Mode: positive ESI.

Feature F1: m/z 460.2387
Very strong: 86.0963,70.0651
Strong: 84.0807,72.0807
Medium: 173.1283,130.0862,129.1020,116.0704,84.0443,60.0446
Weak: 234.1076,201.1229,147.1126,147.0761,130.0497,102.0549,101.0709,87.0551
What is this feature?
C19H34N5O8+; most likely C19H33N5O8 as [M+H]+. No structure assigned. Eluted at 117 s.
Peak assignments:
- 60.0446 C2H6NO+
- 70.0651 C4H8N+
- 72.0807 C4H10N+
- 84.0443 C4H6NO+
- 84.0807 C5H10N+
- 86.0963 C5H12N+
- 87.0551 C3H7N2O+
- 101.0709 C4H9N2O+
- 102.0549 C4H8NO2+
- 116.0704 C5H10NO2+
- 129.1020 C6H13N2O+
- 130.0497 C5H8NO3+
- 130.0862 C6H12NO2+
- 147.0761 C5H11N2O3+
- 147.1126 C6H15N2O2+
- 173.1283 C8H17N2O2+
- 201.1229 C9H17N2O3+
- 234.1076 C8H16N3O5+

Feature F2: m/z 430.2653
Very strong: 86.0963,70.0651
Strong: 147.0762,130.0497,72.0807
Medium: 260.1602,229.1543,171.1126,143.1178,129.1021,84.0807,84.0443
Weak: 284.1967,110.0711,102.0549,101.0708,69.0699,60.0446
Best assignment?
C19H36N5O6+; most likely C19H35N5O6 as [M+H]+. No structure assigned. Eluted at 121 s.
Peak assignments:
- 60.0446 C2H6NO+
- 69.0699 C5H9+
- 70.0651 C4H8N+
- 72.0807 C4H10N+
- 84.0443 C4H6NO+
- 84.0807 C5H10N+
- 86.0963 C5H12N+
- 101.0708 C4H9N2O+
- 102.0549 C4H8NO2+
- 110.0711 C5H8N3+
- 129.1021 C6H13N2O+
- 130.0497 C5H8NO3+
- 143.1178 C7H15N2O+
- 147.0762 C5H11N2O3+
- 171.1126 C8H15N2O2+
- 229.1543 C11H21N2O3+
- 260.1602 C11H22N3O4+
- 284.1967 C14H26N3O3+

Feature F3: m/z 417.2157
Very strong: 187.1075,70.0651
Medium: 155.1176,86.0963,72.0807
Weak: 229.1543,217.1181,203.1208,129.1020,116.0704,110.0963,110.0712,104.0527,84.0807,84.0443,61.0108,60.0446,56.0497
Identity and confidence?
C18H33N4O5S+; most likely C18H32N4O5S as [M+H]+. No structure assigned. Eluted at 124 s.
Ranked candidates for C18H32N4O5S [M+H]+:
- CSCCC(N)C(=O)NC(C(=O)N1CCCC1C(=O)NC(C)C(=O)O)C(C)C (in silico), p=0.10
- CSCCC(NC(=O)C(N)C(C)C)C(=O)N1CCCC1C(=O)NC(C)C(=O)O (in silico), p=0.08
- not listed, p=0.82
Peak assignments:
- 56.0497 C3H6N+
- 70.0651 C4H8N+
- 72.0807 C4H10N+
- 84.0443 C4H6NO+
- 84.0807 C5H10N+
- 86.0963 C5H12N+
- 104.0527 C4H10NS+
- 110.0963 C7H12N+
- 129.1020 C6H13N2O+
- 155.1176 C8H15N2O+
- 187.1075 C8H15N2O3+
- 203.1208 C9H19N2OS+
- 217.1181 C9H17N2O4+

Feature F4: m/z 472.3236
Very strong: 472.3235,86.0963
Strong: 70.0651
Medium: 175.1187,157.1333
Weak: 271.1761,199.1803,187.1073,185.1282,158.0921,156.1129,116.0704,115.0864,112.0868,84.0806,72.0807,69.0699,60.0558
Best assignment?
C21H42N7O5+; most likely C21H41N7O5 as [M+H]+. No structure assigned. Class: Polypeptides. Eluted at 124 s.
Peak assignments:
- 69.0699 C5H9+
- 70.0651 C4H8N+
- 84.0806 C5H10N+
- 86.0963 C5H12N+
- 115.0864 C5H11N2O+
- 116.0704 C5H10NO2+
- 156.1129 C7H14N3O+
- 157.1333 C8H17N2O+
- 158.0921 C6H12N3O2+
- 175.1187 C6H15N4O2+
- 185.1282 C9H17N2O2+
- 271.1761 C12H23N4O3+
- 472.3235 C21H42N7O5+ (precursor)

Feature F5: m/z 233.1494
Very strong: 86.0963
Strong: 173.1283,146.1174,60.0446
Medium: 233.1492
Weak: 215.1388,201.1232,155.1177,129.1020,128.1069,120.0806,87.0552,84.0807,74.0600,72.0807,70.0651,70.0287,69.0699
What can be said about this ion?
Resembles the [M+H]+ spectrum of Ser-Ile (CCC(C)C(NC(=O)C(N)CO)C(=O)O, m/z 219.1339); the precursor differs by +CH2. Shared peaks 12, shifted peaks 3. Ion C10H21N2O4+, neutral C10H20N2O4. Probably one more CH2 (methylated form or homolog); the site is not known. The link is tentative. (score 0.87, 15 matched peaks). Eluted at 126 s.
Peak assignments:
- 60.0446 C2H6NO+
- 69.0699 C5H9+
- 70.0651 C4H8N+
- 72.0807 C4H10N+
- 74.0600 C3H8NO+
- 84.0807 C5H10N+
- 86.0963 C5H12N+
- 87.0552 C3H7N2O+
- 128.1069 C7H14NO+
- 146.1174 C7H16NO2+ (loss of C3H5NO2)
- 155.1177 C8H15N2O+ (loss of C2H6O3)
- 173.1283 C8H17N2O2+ (loss of C2H4O2)
- 201.1232 C9H17N2O3+ (loss of CH4O)
- 215.1388 C10H19N2O3+ (loss of H2O)
- 233.1492 C10H21N2O4+ (precursor)

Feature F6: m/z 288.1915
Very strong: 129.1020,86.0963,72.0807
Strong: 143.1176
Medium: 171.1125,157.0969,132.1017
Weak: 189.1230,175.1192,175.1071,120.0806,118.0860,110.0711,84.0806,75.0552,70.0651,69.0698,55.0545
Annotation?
C13H26N3O4+; most likely C13H25N3O4 as [M+H]+. No structure assigned. Class: Carboxylic acids and derivatives. Eluted at 131 s.
Ranked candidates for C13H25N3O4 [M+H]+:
- Gly-Val-Leu, CC(C)CC(NC(=O)C(NC(=O)CN)C(C)C)C(=O)O, p=0.32
- Gly-Val-Ile, CCC(C)C(NC(=O)C(NC(=O)CN)C(C)C)C(=O)O, p=0.07
- not listed, p=0.61
Peak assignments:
- 55.0545 C4H7+
- 70.0651 C4H8N+
- 72.0807 C4H10N+
- 86.0963 C5H12N+
- 118.0860 C5H12NO2+
- 129.1020 C6H13N2O+
- 132.1017 C6H14NO2+
- 143.1176 C7H15N2O+
- 157.0969 C7H13N2O2+
- 171.1125 C8H15N2O2+
- 189.1230 C8H17N2O3+ (loss of C5H9NO)

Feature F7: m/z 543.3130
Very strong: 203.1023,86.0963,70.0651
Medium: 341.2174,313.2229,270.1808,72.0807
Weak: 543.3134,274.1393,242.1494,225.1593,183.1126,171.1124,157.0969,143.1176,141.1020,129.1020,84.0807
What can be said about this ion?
C24H43N6O8+; most likely C24H42N6O8 as [M+H]+. No structure assigned. Eluted at 132 s.
Peak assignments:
- 70.0651 C4H8N+
- 72.0807 C4H10N+
- 86.0963 C5H12N+
- 129.1020 C6H13N2O+
- 141.1020 C7H13N2O+
- 143.1176 C7H15N2O+
- 157.0969 C7H13N2O2+
- 171.1124 C8H15N2O2+
- 203.1023 C8H15N2O4+
- 270.1808 C13H24N3O3+
- 274.1393 C11H20N3O5+
- 313.2229 C15H29N4O3+
- 543.3134 C24H43N6O8+ (precursor)

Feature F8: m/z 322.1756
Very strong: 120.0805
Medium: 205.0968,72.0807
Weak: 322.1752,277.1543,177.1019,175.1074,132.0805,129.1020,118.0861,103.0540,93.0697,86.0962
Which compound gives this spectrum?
C16H24N3O4+; most likely C16H23N3O4 as [M+H]+. No structure assigned. Eluted at 135 s.
Peak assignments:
- 72.0807 C4H10N+
- 103.0540 C8H7+
- 118.0861 C5H12NO2+
- 120.0805 C8H10N+
- 129.1020 C6H13N2O+
- 175.1074 C7H15N2O3+
- 177.1019 C10H13N2O+
- 205.0968 C11H13N2O2+
- 322.1752 C16H24N3O4+ (precursor)

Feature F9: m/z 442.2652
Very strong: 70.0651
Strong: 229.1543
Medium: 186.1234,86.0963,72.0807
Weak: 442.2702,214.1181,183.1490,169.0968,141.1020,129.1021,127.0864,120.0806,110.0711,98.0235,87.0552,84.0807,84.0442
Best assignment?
C20H36N5O6+; most likely C20H35N5O6 as [M+H]+. No structure assigned. Eluted at 135 s.
Ranked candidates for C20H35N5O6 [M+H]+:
- CCC(C)C(NC(=O)C1CCCN1C(=O)C(NC(=O)C(N)CC(N)=O)C(C)C)C(=O)O (in silico), p=0.10
- CC(C)CC(NC(=O)C1CCCN1C(=O)C(NC(=O)C(N)CC(N)=O)C(C)C)C(=O)O (in silico), p=0.05
- not listed, p=0.85
Peak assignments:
- 70.0651 C4H8N+
- 72.0807 C4H10N+
- 84.0807 C5H10N+
- 86.0963 C5H12N+
- 127.0864 C6H11N2O+
- 141.1020 C7H13N2O+
- 186.1234 C8H16N3O2+
- 214.1181 C9H16N3O3+
- 229.1543 C11H21N2O3+
- 442.2702 C20H36N5O6+ (precursor)

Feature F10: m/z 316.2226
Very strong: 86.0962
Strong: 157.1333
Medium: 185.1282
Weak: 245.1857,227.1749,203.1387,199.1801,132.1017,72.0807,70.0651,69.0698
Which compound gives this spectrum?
C15H30N3O4+; most likely C15H29N3O4 as [M+H]+. No structure assigned. Eluted at 136 s.
Ranked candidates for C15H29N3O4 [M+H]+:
- Ala-Ile-Ile, CCC(C)C(NC(=O)C(NC(=O)C(C)N)C(C)CC)C(=O)O, p=0.08
- Ala-Ile-Leu, CCC(C)C(NC(=O)C(C)N)C(=O)NC(CC(C)C)C(=O)O, p=0.06
- Ala-Leu-Ile, CCC(C)C(NC(=O)C(CC(C)C)NC(=O)C(C)N)C(=O)O, p=0.05
- Ala-Leu-Leu, CC(C)CC(NC(=O)C(CC(C)C)NC(=O)C(C)N)C(=O)O, p=0.03
- not listed, p=0.78
Peak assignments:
- 69.0698 C5H9+
- 86.0962 C5H12N+
- 132.1017 C6H14NO2+
- 157.1333 C8H17N2O+
- 185.1282 C9H17N2O2+

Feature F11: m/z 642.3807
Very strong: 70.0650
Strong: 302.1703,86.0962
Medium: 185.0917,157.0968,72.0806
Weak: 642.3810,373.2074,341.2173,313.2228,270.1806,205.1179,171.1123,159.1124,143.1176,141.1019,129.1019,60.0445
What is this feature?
C29H52N7O9+; most likely C29H51N7O9 as [M+H]+. No structure assigned. Class: Polypeptides. Eluted at 137 s.
Ranked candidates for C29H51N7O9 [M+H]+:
- CC(C)CC(N)C(=O)NCC(=O)NC(C(=O)NC(C)C(=O)N1CCCC1C(=O)NC(CO)C(=O)NC(C(=O)O)C(C)C)C(C)C (in silico), p=0.15
- not listed, p=0.85
Peak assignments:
- 70.0650 C4H8N+
- 72.0806 C4H10N+
- 86.0962 C5H12N+
- 141.1019 C7H13N2O+
- 143.1176 C7H15N2O+
- 157.0968 C7H13N2O2+
- 185.0917 C8H13N2O3+
- 205.1179 C8H17N2O4+
- 270.1806 C13H24N3O3+
- 302.1703 C13H24N3O5+
- 313.2228 C15H29N4O3+
- 373.2074 C16H29N4O6+
- 642.3810 C29H52N7O9+ (precursor)

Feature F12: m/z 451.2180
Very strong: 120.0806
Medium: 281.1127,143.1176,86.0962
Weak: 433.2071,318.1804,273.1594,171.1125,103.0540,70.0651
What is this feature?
C21H31N4O7+; most likely C21H30N4O7 as [M+H]+. No structure assigned. Class: Polypeptides. Eluted at 139 s.
Peak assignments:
- 86.0962 C5H12N+
- 120.0806 C8H10N+
- 143.1176 C7H15N2O+
- 171.1125 C8H15N2O2+
- 281.1127 C13H17N2O5+

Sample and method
Sample origin: Mus musculus
Acquired on: Q Exactive
Stomach position: left
Time: 12 days
Method: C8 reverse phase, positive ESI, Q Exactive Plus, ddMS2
Material: stomach tissue
Health: uninfected
Study: Mice GIMap Stomach Positive
